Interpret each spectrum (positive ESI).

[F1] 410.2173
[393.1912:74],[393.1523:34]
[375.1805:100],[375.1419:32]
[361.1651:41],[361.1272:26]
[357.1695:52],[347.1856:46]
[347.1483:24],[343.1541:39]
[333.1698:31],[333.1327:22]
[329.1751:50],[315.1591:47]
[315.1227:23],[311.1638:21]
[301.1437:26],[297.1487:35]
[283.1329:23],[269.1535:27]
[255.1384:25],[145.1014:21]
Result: Ion C21H32NO7+, likely [M+NH4]+ of C21H28O7; structure open. Estimated probability 0.98. RT = 7.2 min.
Annotated peaks: 393.1912 C21H29O7+; 375.1805 C21H27O6+; 361.1651 C20H25O6+; 357.1695 C21H25O5+; 347.1856 C20H27O5+; 347.1483 C19H23O6+; 343.1541 C20H23O5+; 333.1698 C19H25O5+; 333.1327 C18H21O6+; 329.1751 C20H25O4+; 315.1591 C19H23O4+; 315.1227 C18H19O5+; 311.1638 C20H23O3+; 301.1437 C18H21O4+; 297.1487 C19H21O3+; 283.1329 C18H19O3+; 269.1535 C18H21O2+; 145.1014 C11H13+

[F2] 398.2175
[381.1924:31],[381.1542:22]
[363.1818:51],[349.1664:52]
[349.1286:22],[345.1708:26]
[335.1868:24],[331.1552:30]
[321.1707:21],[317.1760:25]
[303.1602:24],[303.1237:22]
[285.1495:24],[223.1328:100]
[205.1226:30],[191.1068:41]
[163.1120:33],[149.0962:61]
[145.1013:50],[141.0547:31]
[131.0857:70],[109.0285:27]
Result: Ion C20H32NO7+, likely [M+NH4]+ of C20H28O7; structure open. Estimated probability 1.00. RT = 7.3 min.
Annotated peaks: 345.1708 C20H25O5+; 331.1552 C19H23O5+; 321.1707 C18H25O5+; 317.1760 C19H25O4+; 303.1602 C18H23O4+; 303.1237 C17H19O5+; 285.1495 C18H21O3+; 223.1328 C13H19O3+; 205.1226 C13H17O2+; 191.1068 C12H15O2+; 163.1120 C11H15O+; 149.0962 C10H13O+; 145.1013 C11H13+; 141.0547 C7H9O3+; 131.0857 C10H11+; 109.0285 C6H5O2+

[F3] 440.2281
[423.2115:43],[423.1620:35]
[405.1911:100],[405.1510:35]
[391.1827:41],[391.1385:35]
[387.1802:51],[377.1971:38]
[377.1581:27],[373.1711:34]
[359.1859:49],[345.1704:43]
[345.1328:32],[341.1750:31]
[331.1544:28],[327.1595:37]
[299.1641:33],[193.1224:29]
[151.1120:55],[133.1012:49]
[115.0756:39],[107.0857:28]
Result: Ion C22H34NO8+, likely [M+NH4]+ of C22H30O8; structure open. Estimated probability 0.97. RT = 7.2 min.
Annotated peaks: 405.1911 C22H29O7+; 387.1802 C22H27O6+; 377.1971 C21H29O6+; 359.1859 C21H27O5+; 345.1704 C20H25O5+; 345.1328 C19H21O6+; 341.1750 C21H25O4+; 331.1544 C19H23O5+; 327.1595 C20H23O4+; 299.1641 C19H23O3+; 193.1224 C12H17O2+; 151.1120 C10H15O+; 115.0756 C6H11O2+; 107.0857 C8H11+

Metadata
Source given for the study: Ocean Environmental Samples
Acquired on: Q Exactive
Run details: setting: ocean, CCE P2107 cruise; method: Q Exactive
Title: 220420 CCEP2107JA EnvMetabOrbi
